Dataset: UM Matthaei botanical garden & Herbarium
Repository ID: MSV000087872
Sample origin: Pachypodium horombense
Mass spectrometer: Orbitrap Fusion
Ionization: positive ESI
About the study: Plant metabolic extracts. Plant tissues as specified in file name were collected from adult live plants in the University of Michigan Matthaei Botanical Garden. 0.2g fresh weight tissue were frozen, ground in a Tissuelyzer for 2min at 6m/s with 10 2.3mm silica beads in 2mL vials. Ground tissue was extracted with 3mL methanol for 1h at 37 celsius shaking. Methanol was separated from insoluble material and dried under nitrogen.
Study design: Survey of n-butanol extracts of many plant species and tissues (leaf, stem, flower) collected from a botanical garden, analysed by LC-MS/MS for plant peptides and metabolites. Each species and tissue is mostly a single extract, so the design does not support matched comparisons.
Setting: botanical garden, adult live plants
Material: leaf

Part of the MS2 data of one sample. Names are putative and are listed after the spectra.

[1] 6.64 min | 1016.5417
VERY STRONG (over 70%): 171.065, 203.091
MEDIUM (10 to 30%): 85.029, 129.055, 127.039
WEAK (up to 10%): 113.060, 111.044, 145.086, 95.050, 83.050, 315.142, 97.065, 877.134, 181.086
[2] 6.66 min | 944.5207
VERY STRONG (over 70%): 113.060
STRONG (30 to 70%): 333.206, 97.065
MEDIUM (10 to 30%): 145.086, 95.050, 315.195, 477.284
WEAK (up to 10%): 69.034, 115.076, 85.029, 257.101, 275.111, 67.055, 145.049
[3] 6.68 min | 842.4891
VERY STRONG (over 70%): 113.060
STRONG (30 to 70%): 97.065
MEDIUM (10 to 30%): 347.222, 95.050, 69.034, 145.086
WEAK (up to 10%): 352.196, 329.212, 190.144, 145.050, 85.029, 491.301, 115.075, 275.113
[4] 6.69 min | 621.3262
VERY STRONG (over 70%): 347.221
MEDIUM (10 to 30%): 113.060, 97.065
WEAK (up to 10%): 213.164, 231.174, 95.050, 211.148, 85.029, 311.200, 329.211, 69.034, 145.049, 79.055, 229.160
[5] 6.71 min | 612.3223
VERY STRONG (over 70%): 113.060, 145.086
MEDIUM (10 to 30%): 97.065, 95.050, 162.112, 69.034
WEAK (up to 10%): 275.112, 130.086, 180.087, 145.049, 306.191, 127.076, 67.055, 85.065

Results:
1 (1016.5417): C50H82NO20+; most likely C50H78O20 as [M+NH4]+. No structure assigned. (p = 0.96).
Peaks:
85.029: C4H5O2+
111.044: C6H7O2+
113.060: C6H9O2+
127.039: C6H7O3+
129.055: C6H9O3+
145.086: C7H13O3+
171.065: C8H11O4+
203.091: C9H15O5+
2 (944.5207): C47H78NO18+; most likely C47H74O18 as [M+NH4]+. No structure assigned. Class: Organooxygen compounds.
Peaks:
69.034: C4H5O+
95.050: C6H7O+
97.065: C6H9O+
113.060: C6H9O2+
115.076: C6H11O2+
145.086: C7H13O3+
315.195: C20H27O3+
333.206: C20H29O4+
477.284: C27H41O7+
Candidates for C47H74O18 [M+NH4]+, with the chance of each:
COC1CC(OC2C(O)CC(OC3CCC4(C)C(=CCC5C4CCC4(C)C6C7COC6(C)OC54O7)C3)OC2C)OC(C)C1OC1CC(OC)C(OC2OC(CO)C(O)C(O)C2O)C(C)O1 (in silico) (0.06)
COC1CC(OC2CCC3(C)C(=CCC4C3CCC3(C)C5C6COC5(C)OC43O6)C2)OC(C)C1OC1CC(O)C(OC2CC(OC)C(OC3OC(CO)C(O)C(O)C3O)C(C)O2)C(C)O1 (in silico) (0.04)
none of these (0.90)
3 (842.4891): C43H72NO15+; most likely C43H68O15 as [M+NH4]+. No structure assigned. (p = 0.90).
Peaks:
69.034: C4H5O+
85.029: C4H5O2+
95.050: C6H7O+
97.065: C6H9O+
113.060: C6H9O2+
115.075: C6H11O2+
145.050: C6H9O4+
145.086: C7H13O3+
190.144: C9H20NO3+
329.212: C21H29O3+
347.222: C21H31O4+
352.196: C15H30NO8+
491.301: C28H43O7+
4 (621.3262): Composition C33H49O11+; not identified further. (p = 0.99).
Peaks:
85.029: C4H5O2+
95.050: C6H7O+
97.065: C6H9O+
113.060: C6H9O2+
211.148: C16H19+
213.164: C16H21+
231.174: C16H23O+
311.200: C21H27O2+
329.211: C21H29O3+
347.221: C21H31O4+
5 (612.3223): Composition C27H50NO14+; not identified further. (p = 0.99).
Peaks:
69.034: C4H5O+
95.050: C6H7O+
97.065: C6H9O+
113.060: C6H9O2+
145.086: C7H13O3+
162.112: C7H16NO3+
